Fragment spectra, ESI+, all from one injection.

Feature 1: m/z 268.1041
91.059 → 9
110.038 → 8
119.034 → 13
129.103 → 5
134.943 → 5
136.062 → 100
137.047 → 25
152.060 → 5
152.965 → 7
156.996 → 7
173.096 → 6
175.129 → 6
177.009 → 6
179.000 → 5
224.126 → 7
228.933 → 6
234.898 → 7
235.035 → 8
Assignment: Ion C10H14N5O4+, likely [M+H]+ of C10H13N5O4; structure open. Class: Purine nucleosides. Confidence 0.90. Retention time: 0.6 min.
Fragment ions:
136.062 C5H6N5+ loss of C5H8O4
Candidates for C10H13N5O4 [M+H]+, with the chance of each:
Adenosine, Nc1ncnc2c1ncn2C1OC(CO)C(O)C1O 0.38
2-(hydroxymethyl)-5-(2-imino-1H-purin-9-yl)oxolane-3,4-diol, N=c1nc2c(c[nH]1)ncn2C1OC(CO)C(O)C1O 0.05
other 0.57

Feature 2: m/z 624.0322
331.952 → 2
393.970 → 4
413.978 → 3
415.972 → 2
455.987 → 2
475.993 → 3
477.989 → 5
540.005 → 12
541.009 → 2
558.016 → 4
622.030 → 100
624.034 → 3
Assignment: Unknown. Retention time: 6.0 min.

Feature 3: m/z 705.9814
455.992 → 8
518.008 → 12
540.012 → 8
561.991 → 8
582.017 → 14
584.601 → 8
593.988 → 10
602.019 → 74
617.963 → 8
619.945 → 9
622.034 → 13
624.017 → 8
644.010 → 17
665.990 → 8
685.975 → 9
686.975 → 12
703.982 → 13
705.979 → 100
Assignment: Ion C19H22FKNO20S2+; neutral C19H22FNO20S2, RDBE 9; structure open. Retention time: 1.7 min.
Fragment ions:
602.019 C17H22FKNO17S+ loss of C2O3S
619.945 C15H16FKNO18S2+ loss of C4H6O2
622.034 C18H21FNO20S+ loss of CHKS
624.017 C17H22NO20S2+ loss of C2FK
685.975 C19H21KNO20S2+ loss of HF
705.979 C19H22FKNO20S2+ precursor

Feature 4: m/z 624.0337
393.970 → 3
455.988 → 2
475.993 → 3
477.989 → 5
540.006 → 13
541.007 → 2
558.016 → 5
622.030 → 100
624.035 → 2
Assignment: No annotation. Retention time: 2.2 min.

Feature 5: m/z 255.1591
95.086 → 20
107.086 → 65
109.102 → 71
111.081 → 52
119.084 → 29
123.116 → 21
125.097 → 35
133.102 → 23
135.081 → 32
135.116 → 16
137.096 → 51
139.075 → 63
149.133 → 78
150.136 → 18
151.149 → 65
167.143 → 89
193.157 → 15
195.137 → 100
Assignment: Composition C14H23O4+; not identified further. Confidence 1.00. Retention time: 4.8 min.
Fragment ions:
95.086 C7H11+ loss of C7H12O4
107.086 C8H11+ loss of C6H12O4
109.102 C8H13+ loss of C6H10O4
111.081 C7H11O+ loss of C7H12O3
119.084 C9H11+ loss of C5H12O4
123.116 C9H15+ loss of C5H8O4
133.102 C10H13+ loss of C4H10O4
135.081 C9H11O+ loss of C5H12O3
135.116 C10H15+ loss of C4H8O4
137.096 C9H13O+ loss of C5H10O3
139.075 C8H11O2+ loss of C6H12O2
149.133 C11H17+ loss of C3H6O4
151.149 C11H19+ loss of C3H4O4
167.143 C11H19O+ loss of C3H4O3
193.157 C13H21O+ loss of CH2O3
195.137 C12H19O2+ loss of C2H4O2

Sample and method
Organism: Homo sapiens
Instrument: maXis
Study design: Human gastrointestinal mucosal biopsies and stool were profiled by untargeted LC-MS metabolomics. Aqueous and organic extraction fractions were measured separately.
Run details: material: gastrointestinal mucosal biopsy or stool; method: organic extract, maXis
Study: Human dataset
Tags: Human, Gastrointestinal tract
